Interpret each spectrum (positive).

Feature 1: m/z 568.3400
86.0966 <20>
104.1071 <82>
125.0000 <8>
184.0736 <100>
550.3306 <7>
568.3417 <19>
Level 3: LPC 22:6 | C30H50NO7P | [M+H]+. RT = 10.0 min

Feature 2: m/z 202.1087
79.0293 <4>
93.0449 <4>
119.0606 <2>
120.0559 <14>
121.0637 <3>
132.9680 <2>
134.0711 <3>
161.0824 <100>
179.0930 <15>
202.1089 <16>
Main product ions: 161.0824 C8H9N4+, 120.0559 C6H6N3+. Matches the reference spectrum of Zeatin. Formula C10H13N5O, ion [M+H-H2O]+, structure C(O)C(C)=CCNc1ncnc2[nH]cnc12. RT = 12.6 min

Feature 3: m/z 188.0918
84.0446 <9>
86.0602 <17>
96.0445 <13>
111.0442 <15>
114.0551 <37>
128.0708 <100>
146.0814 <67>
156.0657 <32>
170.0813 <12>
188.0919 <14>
Fragments: 146.0814 C6H12NO3+, 128.0708 C6H10NO2+. Formula only (level 4): C8H13NO4, [M+H]+. RT = 1.4 min

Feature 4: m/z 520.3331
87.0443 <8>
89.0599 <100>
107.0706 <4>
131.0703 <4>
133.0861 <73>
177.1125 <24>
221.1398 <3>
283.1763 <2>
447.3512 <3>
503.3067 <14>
Assigned ions: 177.1125 C8H17O4+, 133.0861 C6H13O3+, 89.0599 C4H9O2+. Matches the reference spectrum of undecaethylene glycol. Formula C22H46O12, ion [M+NH4]+, structure OCCOCCOCCOCCOCCOCCOCCOCCOCCOCCOCCO. RT = 4.2 min

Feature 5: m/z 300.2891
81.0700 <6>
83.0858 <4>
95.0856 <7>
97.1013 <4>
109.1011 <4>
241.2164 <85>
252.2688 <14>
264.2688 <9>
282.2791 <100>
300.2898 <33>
Fragments: 282.2791 C18H36NO+, 264.2688 C18H34N+, 252.2688 C17H34N+, 95.0856 C7H11+. Tentative: SPB 18:1;O2 (C18H37NO2, [M+H]+). RT = 9.9 min

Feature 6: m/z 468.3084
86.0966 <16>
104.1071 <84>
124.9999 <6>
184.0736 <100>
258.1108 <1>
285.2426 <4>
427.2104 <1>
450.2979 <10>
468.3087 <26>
Fragment formulas: 450.2979 C22H45NO6P+, 184.0736 C5H15NO4P+, 124.9999 C2H6O4P+, 104.1071 C5H14NO+, 86.0966 C5H12N+. Lipid: LPC 14:0 (C22H46NO7P, [M+H]+). RT = 9.7 min

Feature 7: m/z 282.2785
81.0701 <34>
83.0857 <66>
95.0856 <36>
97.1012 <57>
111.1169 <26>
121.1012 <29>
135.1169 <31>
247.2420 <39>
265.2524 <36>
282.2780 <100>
Neutral losses: H3N (ammonia) to 265.2524. C18H35NO, seen as [M+H]+: FA 18:1 amide. Belongs to fatty acid amide. RT = 11.2 min

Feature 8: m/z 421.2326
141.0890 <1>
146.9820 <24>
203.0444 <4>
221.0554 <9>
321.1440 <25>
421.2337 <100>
Fragment formulas: 321.1440 C12H27NaO6P+, 221.0554 C6H15NaO5P+, 203.0444 C6H13NaO4P+, 146.9820 C2H5NaO4P+, 141.0890 C6H14NaO2+. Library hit: Tri(butoxyethyl)phosphate; C18H39O7P; [M+Na]+; CCCCOCCOP(=O)(OCCOCCCC)OCCOCCCC. RT = 10.4 min

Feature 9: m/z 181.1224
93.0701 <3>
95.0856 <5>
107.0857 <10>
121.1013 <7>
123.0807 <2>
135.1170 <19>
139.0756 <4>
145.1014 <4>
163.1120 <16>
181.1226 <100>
Neutral losses: H2O (water) to 163.1120, H4O2 (two waters) to 145.1014, CH2O2 (formic acid (or H2O + CO)) to 135.1170. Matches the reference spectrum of Dihydroactinidiolide. Formula C11H16O2, ion [M+H]+, structure CC1(C)CCCC2(C)OC(=O)C=C12. RT = 7.8 min

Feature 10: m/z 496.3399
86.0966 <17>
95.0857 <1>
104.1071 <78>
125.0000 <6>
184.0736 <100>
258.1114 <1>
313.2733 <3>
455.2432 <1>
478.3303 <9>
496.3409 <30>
Main product ions: 184.0736 C5H15NO4P+, 104.1071 C5H14NO+, 86.0966 C5H12N+. LPC 16:0, C24H50NO7P, [M+H]+; lysophosphatidylcholine by its class-specific fragments. RT = 10.2 min

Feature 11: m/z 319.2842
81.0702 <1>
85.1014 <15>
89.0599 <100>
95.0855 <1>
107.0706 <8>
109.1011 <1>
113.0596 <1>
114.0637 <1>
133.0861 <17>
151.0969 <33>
Assigned ions: 151.0969 C6H15O4+, 107.0706 C4H11O3+, 85.1014 C6H13+. [M+H]+ of C18H38O4. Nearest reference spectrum Triethylene Glycol Monododecyl Ether, CCCCCCCCCCCCOCCOCCOCCO; the fit is partial, so an isomer is as likely. The spectrum does not place double bonds or branches. RT = 10.9 min

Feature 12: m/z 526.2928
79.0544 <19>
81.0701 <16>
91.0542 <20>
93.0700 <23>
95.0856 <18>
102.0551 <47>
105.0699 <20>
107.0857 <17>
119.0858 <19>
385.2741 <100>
Main product ions: 385.2741 C25H37O3+, 102.0551 C4H8NO2+, 93.0700 C7H9+. [M+H]+ of LPE 22:6, C27H44NO7P (rule-based lipid annotation). RT = 10.0 min

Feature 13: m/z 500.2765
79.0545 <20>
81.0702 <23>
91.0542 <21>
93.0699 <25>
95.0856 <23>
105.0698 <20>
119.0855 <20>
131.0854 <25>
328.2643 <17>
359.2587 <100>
Main product ions: 359.2587 C23H35O3+, 131.0854 C10H11+, 93.0699 C7H9+. [M+H]+ of LPE 20:5, C25H42NO7P (rule-based lipid annotation). RT = 9.7 min

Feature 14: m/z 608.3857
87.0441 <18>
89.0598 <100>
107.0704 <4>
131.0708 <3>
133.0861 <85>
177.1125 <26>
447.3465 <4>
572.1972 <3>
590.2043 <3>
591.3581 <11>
Peaks explained: 133.0861 C6H13O3+, 89.0598 C4H9O2+. C26H54O14, [M+NH4]+: HO-PEG13-OH or an isomer (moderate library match). C(COCCOCCOCCOCCOCCOCCOCCOCCOCCO)OCCOCCOCCO. RT = 4.5 min

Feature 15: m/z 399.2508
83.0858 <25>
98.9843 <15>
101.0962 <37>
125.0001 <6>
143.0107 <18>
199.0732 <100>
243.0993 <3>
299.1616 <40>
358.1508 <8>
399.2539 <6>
Main product ions: 299.1616 C12H28O6P+, 199.0732 C6H16O5P+. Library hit: Tri(butoxyethyl)phosphate; C18H39O7P; [M+H]+; C(C)CCOCCOP(=O)(OCCOCCCC)OCCOCCCC. Class: Organic phosphoric acids and derivatives. RT = 10.4 min

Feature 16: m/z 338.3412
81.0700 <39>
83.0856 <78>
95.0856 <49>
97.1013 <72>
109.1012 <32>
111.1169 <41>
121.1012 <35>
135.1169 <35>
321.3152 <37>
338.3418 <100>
Fragment formulas: 97.1013 C7H13+, 83.0856 C6H11+. Lipid FA 22:1 amide (C22H43NO, [M+H]+), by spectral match. (fatty acid amide). RT = 12.4 min

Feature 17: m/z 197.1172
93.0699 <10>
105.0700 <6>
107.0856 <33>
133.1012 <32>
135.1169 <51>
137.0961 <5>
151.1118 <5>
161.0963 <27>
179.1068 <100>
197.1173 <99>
Peaks explained: 179.1068 C11H15O2+, 135.1169 C10H15+, 107.0856 C8H11+. C11H16O3, seen as [M+H]+. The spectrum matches Loliolide, CC1(C)CC(O)CC2(C)OC(=O)C=C12 (MSI level 2). RT = 4.9 min

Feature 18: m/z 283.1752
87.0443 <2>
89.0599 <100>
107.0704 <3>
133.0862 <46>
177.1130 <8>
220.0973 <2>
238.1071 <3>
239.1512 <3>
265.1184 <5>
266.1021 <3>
Assigned ions: 177.1130 C8H17O4+, 133.0862 C6H13O3+, 89.0599 C4H9O2+, 87.0443 C4H7O2+. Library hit: Hexaethylene glycol; C12H26O7; [M+H]+; O(CCO)CCOCCOCCOCCOCCO. Class: Organic oxygen compounds > Organooxygen compounds. RT = 2.8 min

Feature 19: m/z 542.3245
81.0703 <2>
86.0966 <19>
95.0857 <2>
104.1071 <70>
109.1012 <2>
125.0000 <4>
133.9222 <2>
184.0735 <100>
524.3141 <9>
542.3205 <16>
Fragments: 524.3141 C28H47NO6P+, 184.0735 C5H15NO4P+, 104.1071 C5H14NO+, 86.0966 C5H12N+. Lipid: LPC 20:5 (C28H48NO7P, [M+H]+). RT = 9.8 min

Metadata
Source given for the study: environmental samples
MS platform: Q Exactive
Preparation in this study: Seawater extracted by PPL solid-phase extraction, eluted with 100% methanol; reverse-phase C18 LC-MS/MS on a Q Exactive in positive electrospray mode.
Sample metadata: extract: PPL solid-phase extraction, methanol elution; method: C18 reverse phase, positive ESI, Q Exactive; material: seawater dissolved organic matter; latitude and longitude as deposited: 34.85 N, 121.45 W
Project: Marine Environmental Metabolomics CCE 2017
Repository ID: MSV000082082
